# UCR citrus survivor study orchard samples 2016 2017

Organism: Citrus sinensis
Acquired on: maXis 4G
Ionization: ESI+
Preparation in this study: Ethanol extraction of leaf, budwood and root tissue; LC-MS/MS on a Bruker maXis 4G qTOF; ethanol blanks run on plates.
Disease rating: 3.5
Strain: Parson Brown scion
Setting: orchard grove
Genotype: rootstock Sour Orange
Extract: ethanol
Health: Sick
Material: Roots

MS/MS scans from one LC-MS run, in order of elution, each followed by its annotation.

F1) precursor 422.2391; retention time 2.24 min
LARGE [20-100%]: 207.1393 [C13H19O2+] / 225.1483 [C13H21O3+] / 243.1594 [C13H23O4+] | SMALL [0-20%]: 81.0343 [C5H5O+] / 85.0283 [C4H5O2+] / 121.1034 / 123.0810 [C8H11O+] / 135.1189 / 137.1345 / 145.0499 [C6H9O4+] / 179.1417 / 188.0723 [C11H10NO2+] / 208.1416 / 226.1543 / 229.0896 / 244.1623 / 281.1031 / 299.1169 / 317.1304 / 341.1341 / 343.1572 / 422.2379 [precursor]
Interpretation: C19H36NO9+; most likely C19H32O9 as [M+NH4]+. No structure assigned. (p = 0.96)

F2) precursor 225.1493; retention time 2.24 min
LARGE [20-100%]: 179.1432 [C12H19O+] / 207.1387 [C13H19O2+] / 225.1495 [precursor] | SMALL [0-20%]: 83.0488 [C5H7O+] / 83.0837 / 95.0861 [C7H11+] / 111.0812 [C7H11O+] / 121.0629 / 121.1029 [C9H13+] / 123.0795 [C8H11O+] / 137.1017 / 137.1337 [C10H17+] / 151.0764 [C9H11O2+] / 161.1329 [C12H17+] / 165.0910 [C10H13O2+] / 174.0982 / 174.9840 / 179.1212 / 184.9667 / 189.1265 [C13H17O+] / 201.0615 / 208.1416
Interpretation: Ion formula C13H21O3+; adduct and structure open. (p = 1.00)

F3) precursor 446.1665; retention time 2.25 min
LARGE [20-100%]: 134.0593 [C8H8NO+] / 152.0713 [C8H10NO2+] | SMALL [0-20%]: 97.0274 [C5H5O2+] / 134.0224 / 135.0615 / 149.0630 / 153.0737 / 173.0489 / 178.1349 / 229.0894 / 283.1081 / 284.1145 [C13H18NO6+] / 299.1255 / 314.1258 [C14H20NO7+] / 317.1339 / 357.0304 / 359.1368 / 405.0479 / 429.1728 / 432.1195 / 443.1609 / 446.1670 [precursor]
Interpretation: C19H28NO11+; most likely C19H27NO11 as [M+H]+. No structure assigned. (p = 0.93).
Ranked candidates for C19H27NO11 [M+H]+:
- Lucuminamide, NC(=O)C(OC1OC(COC2OCC(O)C(O)C2O)C(O)C(O)C1O)c1ccccc1: 0.29
- something else: 0.71

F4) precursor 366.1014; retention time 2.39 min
LARGE [20-100%]: 203.0707 [C12H11O3+] / 245.0829 / 366.1014 | SMALL [0-20%]: 175.0388 [C10H7O3+] / 187.0383 [C11H7O3+] / 204.0713
Interpretation: Ion formula C17H20NO6S+; adduct and structure open. (p = 0.98)

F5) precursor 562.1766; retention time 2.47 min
LARGE [20-100%]: 134.0606 [C8H8NO+] / 152.0705 [C8H10NO2+] | SMALL [0-20%]: 85.0282 [C4H5O2+] / 97.0291 [C5H5O2+] / 105.0193 [C3H5O4+] / 127.0404 [C6H7O3+] / 129.0193 / 135.0627 / 145.0509 [C6H9O4+] / 146.0614 [C9H8NO+] / 147.0287 / 153.0719 / 159.0293 [C6H7O5+] / 189.0417 / 231.0484 / 249.0615 [C9H13O8+] / 250.0638 / 292.0588 / 337.1024 / 382.1197 / 562.1752 [precursor]
Interpretation: C23H32NO15+; most likely C23H31NO15 as [M+H]+. No structure assigned. (p = 0.90)

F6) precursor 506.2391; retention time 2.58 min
LARGE [20-100%]: 161.0615 [C10H9O2+] / 375.1793 [C21H27O6+] / 425.1974 [C25H29O6+] / 427.2119 [C25H31O6+] / 471.2028 [C26H31O8+] / 472.2064 | SMALL [0-20%]: 199.1129 [C14H15O+] / 207.0694 / 213.0968 [C7H17O7+] / 223.1200 [C9H19O6+] / 229.0866 [C14H13O3+] / 258.1132 [C15H16NO3+] / 259.0952 [C15H15O4+] / 339.1967 [C22H27O3+] / 342.1723 [C20H24NO4+] / 376.1850 / 397.1640 [C23H25O6+] / 407.1796 / 426.2056 / 453.1961 / 471.1241 / 489.1917
Interpretation: C26H36NO9+; most likely C26H32O9 as [M+NH4]+. No structure assigned. (p = 0.92).
Ranked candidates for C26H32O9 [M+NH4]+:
- Limonoate A-ring-lactone, CC1(C)OC2CC(=O)OCC23C1CC(=O)C1(C)C3CCC(C)(C(O)c2ccoc2)C12OC2C(=O)O: 0.06
- CC1(C)OC(=O)CC(O)C2(C)C1CC(=O)C1(C)C2C(O)CC2(C)C(c3ccoc3)OC(=O)C3OC321: 0.04
- something else: 0.90

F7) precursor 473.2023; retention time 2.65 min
LARGE [20-100%]: 127.0393 [C6H7O3+] / 207.1387 [C13H19O2+] / 213.0429 / 225.1504 [C13H21O3+] / 231.0513 [C9H11O7+] / 455.1938 [C22H31O10+] | SMALL [0-20%]: 85.0286 [C4H5O2+] / 99.0447 [C5H7O2+] / 121.1005 [C9H13+] / 127.0734 / 202.0990 / 205.1318 / 207.0635 / 213.0041 [C8H5O7+] / 249.0622 [C9H13O8+] / 321.9449 / 333.1674 / 335.6598 / 346.1080 / 351.1281 [C14H23O10+] / 444.6845 / 471.1992
Interpretation: Ion formula C22H33O11+; adduct and structure open. (p = 0.94)

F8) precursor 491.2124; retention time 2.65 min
LARGE [20-100%]: 127.0404 [C6H7O3+] / 207.1398 [C13H19O2+] / 225.1488 [C13H21O3+] / 243.1610 [C13H23O4+] | SMALL [0-20%]: 85.0291 [C4H5O2+] / 121.0999 / 123.0837 / 145.0502 [C6H9O4+] / 161.1328 [C12H17+] / 163.0839 / 179.1409 / 208.1432 / 225.1007 / 226.1553 / 231.0419 / 245.0674 [C10H13O7+] / 269.0767 / 288.1019 / 299.1136 [C14H19O7+] / 328.1592 / 455.1813 / 456.2076
Interpretation: Ion formula C22H35O12+; adduct and structure open. (p = 0.93)

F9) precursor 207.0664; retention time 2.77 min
LARGE [20-100%]: 175.0391 [C10H7O3+] / 207.0660 [precursor] | SMALL [0-20%]: 91.0534 [C7H7+] / 119.0500 [C8H7O+] / 136.0477 / 146.0398 / 147.0445 [C9H7O2+] / 148.0483 / 149.0233 [C8H5O3+] / 157.0430 / 161.9885 / 176.0426 / 179.0705 [C10H11O3+] / 192.0473
Interpretation: Ion formula C11H11O4+; adduct and structure open. (p = 1.00)

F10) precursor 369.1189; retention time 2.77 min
LARGE [20-100%]: 175.0396 [C10H7O3+] / 207.0667 [C11H11O4+] / 351.1100 [C17H19O8+] / 369.1192 [precursor] | SMALL [0-20%]: 119.0490 [C8H7O+] / 147.0444 [C9H7O2+] / 176.0442 / 208.0705
Interpretation: Ion formula C17H21O9+; adduct and structure open. (p = 1.00)

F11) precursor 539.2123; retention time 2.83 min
LARGE [20-100%]: 175.0406 [C10H7O3+] / 231.1027 [C14H15O3+] / 393.1551 [C20H25O8+] | SMALL [0-20%]: 85.0275 / 129.0541 [C6H9O3+] / 176.0441 / 207.0637 / 232.1071 / 281.0752 / 323.1304 / 341.1484 / 377.1690 / 394.1587 / 485.1797 / 498.4846 / 507.5018 / 508.0023 / 519.0112
Interpretation: C26H35O12+; most likely C26H34O12 as [M+H]+. No structure assigned. (p = 0.93).
Ranked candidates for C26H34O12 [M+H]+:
- CC(C)=CCc1c(OC2OC(COC3OC(C)C(O)C(O)C3O)C(O)C(O)C2O)ccc2ccc(=O)oc12 (in silico): 0.18
- something else: 0.82

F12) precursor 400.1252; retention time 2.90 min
LARGE [20-100%]: 134.0602 [C8H8NO+] / 152.0715 [C8H10NO2+] | SMALL [0-20%]: 116.0491 [C8H6N+] / 135.0653 / 153.0736 / 400.1217
Interpretation: C17H22NO10+; most likely C17H21NO10 as [M+H]+. No structure assigned. (p = 0.96).
Ranked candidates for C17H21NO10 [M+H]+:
- CNc1ccccc1C(=O)OC1OC(COC(=O)CC(=O)O)C(O)C(O)C1O (in silico): 0.14
- something else: 0.86

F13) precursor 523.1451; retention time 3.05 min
LARGE [20-100%]: 175.0397 [C10H7O3+] / 207.0651 [C11H11O4+] / 369.1175 [C17H21O9+] | SMALL [0-20%]: 105.0346 / 134.1086 / 147.0447 [C9H7O2+] / 176.0455 / 208.0709 / 219.1776 / 245.1261 / 254.1191 / 255.1306 / 259.1008 [C8H19O9+] / 265.0853 [C17H13O3+] / 289.0583 / 351.1103 [C17H19O8+] / 368.6555 / 370.1217 / 498.5035 / 507.5016 / 521.2243 / 523.1429 [precursor]
Interpretation: C24H27O13+; most likely C24H26O13 as [M+H]+. No structure assigned. (p = 0.95)

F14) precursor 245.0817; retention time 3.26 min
LARGE [20-100%]: 175.0386 [C10H7O3+] / 189.0556 [C11H9O3+] / 227.0721 [C14H11O3+] / 229.0867 / 245.0804 [precursor] | SMALL [0-20%]: 131.0490 [C9H7O+] / 136.9369 / 143.0900 / 147.0460 / 156.0161 / 159.0449 [C10H7O2+] / 163.0392 [C9H7O3+] / 171.0384 / 171.0798 [C12H11O+] / 176.0423 / 181.0675 / 182.0651 / 203.0783 / 206.0579 / 215.0716 [C13H11O3+] / 217.0868 [C13H13O3+] / 228.0772
Interpretation: Ion formula C14H13O4+; adduct and structure open. (p = 1.00)

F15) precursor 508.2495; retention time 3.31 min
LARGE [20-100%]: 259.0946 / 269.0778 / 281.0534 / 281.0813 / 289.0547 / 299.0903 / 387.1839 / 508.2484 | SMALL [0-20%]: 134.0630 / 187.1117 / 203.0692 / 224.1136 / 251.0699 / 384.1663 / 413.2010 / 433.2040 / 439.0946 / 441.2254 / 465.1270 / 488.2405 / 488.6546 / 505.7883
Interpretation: No annotation.

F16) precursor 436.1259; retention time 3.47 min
LARGE [20-100%]: 274.0720 [C14H12NO5+] / 436.1248 [precursor] | SMALL [0-20%]: 231.0542 / 275.0754
Interpretation: C20H22NO10+; most likely C20H21NO10 as [M+H]+. No structure assigned. (p = 0.92)

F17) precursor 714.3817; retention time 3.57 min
LARGE [20-100%]: 714.3840 [precursor] | SMALL [0-20%]: 136.0775 [C8H10NO+] / 169.1340 [C9H17N2O+] / 170.1365 / 181.0988 [C9H13N2O2+] / 197.1303 [C10H17N2O2+] / 238.1227 [C16H16NO+] / 294.1823 [C15H24N3O3+] / 304.1298 / 360.1925 / 375.1651 / 393.2524 / 417.2140 / 490.2676 / 500.2506 / 518.2612 / 519.2623 / 597.3032 / 615.3167 [C30H43N6O8+] / 686.3881 [C34H52N7O8+] / 696.3721 [C35H50N7O8+] / 697.3743
Interpretation: C35H52N7O9+; most likely C35H51N7O9 as [M+H]+. No structure assigned. (p = 0.99).
Ranked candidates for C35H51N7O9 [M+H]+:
- CC(C)C1NC(=O)C2CCCN2C(=O)C(C(C)C)NC(=O)C2CCCN2C(=O)C(C(C)O)NC(=O)CNC(=O)C(Cc2ccc(O)cc2)NC1=O (in silico): 0.21
- something else: 0.79

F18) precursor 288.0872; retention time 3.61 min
LARGE [20-100%]: 230.0467 [C12H8NO4+] / 273.0644 / 288.0880 [precursor] | SMALL [0-20%]: 174.0573 / 217.0746 / 245.0719 / 256.0596 / 258.0381 [C13H8NO5+] / 259.0488 / 272.0596 / 274.0651
Interpretation: Ion formula C15H14NO5+; adduct and structure open. (p = 1.00)

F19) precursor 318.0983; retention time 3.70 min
LARGE [20-100%]: 246.0401 [C12H8NO5+] / 288.0517 [C14H10NO6+] / 303.0743 / 318.0981 [precursor] | SMALL [0-20%]: 214.0515 [C12H8NO3+] / 232.0596 / 242.0430 / 247.0466 / 260.0557 [C13H10NO5+] / 289.0549 / 304.0788 / 305.0852
Interpretation: C16H16NO6+; most likely C16H15NO6 as [M+H]+. No structure assigned. (p = 0.99)

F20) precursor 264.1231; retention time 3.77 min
LARGE [20-100%]: 189.0556 [C11H9O3+] / 247.0972 [C14H15O4+] | SMALL [0-20%]: 102.9708 / 120.9368 / 131.0494 [C9H7O+] / 143.0344 / 159.0419 / 177.1081 / 183.1134 / 189.1066 / 190.0612 / 196.0040 / 203.1123 / 213.0677 / 213.9910 / 229.0100 / 241.1080 / 246.0583 / 248.1062
Interpretation: C14H18NO4+; most likely C14H14O4 as [M+NH4]+. No structure assigned. Class: Coumarins and derivatives. (p = 0.95).
Ranked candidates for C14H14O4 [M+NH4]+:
- 7-methoxy-8-(3-oxobutyl)chromen-2-one, COc1ccc2ccc(=O)oc2c1CCC(C)=O: 0.46
- something else: 0.54

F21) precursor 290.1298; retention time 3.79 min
LARGE [20-100%]: 290.1298 [precursor] | SMALL [0-20%]: 120.0427 / 130.0653 [C9H8N+] / 131.0663 / 132.0445 [C8H6NO+] / 159.0526 / 161.0704 [C9H9N2O+] / 173.0710 / 197.0708 [C12H9N2O+] / 198.0811 / 206.0959 [C15H12N+] / 219.0933 / 231.0883 / 232.1001 / 233.1082 [C16H13N2+] / 234.1124 / 245.0815 / 247.0874 [C16H11N2O+] / 273.0646 / 275.1040 / 288.0923
Interpretation: C18H16N3O+; most likely C18H15N3O as [M+H]+. No structure assigned. (p = 0.91)

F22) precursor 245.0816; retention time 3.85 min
LARGE [20-100%]: 203.0711 [C12H11O3+] / 245.0815 [precursor] | SMALL [0-20%]: 115.0549 / 128.0619 / 160.0532 / 175.0397 / 184.0524 / 187.0389 [C11H7O3+] / 188.0480 / 204.0743 / 212.0473 / 213.0548 [C13H9O3+] / 215.0339 [C12H7O4+] / 227.0716 [C14H11O3+] / 230.0586
Interpretation: Ion formula C14H13O4+; adduct and structure open. (p = 1.00)

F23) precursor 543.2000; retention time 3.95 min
LARGE [20-100%]: 281.0802 / 283.0956 / 301.1063 | SMALL [0-20%]: 219.1763 [C15H23O+] / 243.1030 [C15H15O3+] / 282.0829 / 282.1082 / 284.1002 / 299.0890 [C15H16NaO5+] / 302.1117 / 319.1906 / 324.1346 / 498.4956 / 498.9940 / 507.5045 / 507.9950 / 509.9834 / 519.0148
Interpretation: Ion formula C30H32NaO8+; adduct and structure open. (p = 0.94)

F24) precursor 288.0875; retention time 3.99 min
LARGE [20-100%]: 258.0403 [C13H8NO5+] / 273.0646 / 288.0888 [precursor] | SMALL [0-20%]: 130.0653 [C9H8N+] / 133.0214 / 138.8165 / 188.0336 [C10H6NO3+] / 189.0573 / 207.0354 / 227.0558 / 230.0433 [C12H8NO4+] / 255.0502 / 259.0433 / 274.0683 / 275.0664 / 286.1024
Interpretation: C15H14NO5+; most likely C15H13NO5 as [M+H]+. No structure assigned. Class: Quinolines and derivatives. (p = 0.96).
Ranked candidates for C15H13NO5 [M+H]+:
- Citrusinine II, COc1c(O)cc(O)c2c(=O)c3cccc(O)c3n(C)c12: 0.24
- COc1c(O)cc(OC)c2c(=O)c3cccc(O)c3[nH]c12 (in silico): 0.05
- something else: 0.71

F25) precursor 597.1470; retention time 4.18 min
LARGE [20-100%]: 288.0877 [C15H14NO5+] / 310.0682 | SMALL [0-20%]: 273.0623 / 289.0940 / 311.0699 / 329.0226 / 337.1034 / 347.0344 / 362.0527 [C16H12NO9+] / 380.0630 / 541.0842 / 569.0788 / 584.0984
Interpretation: Ion formula C30H26N2NaO10+; adduct and structure open. (p = 0.96)
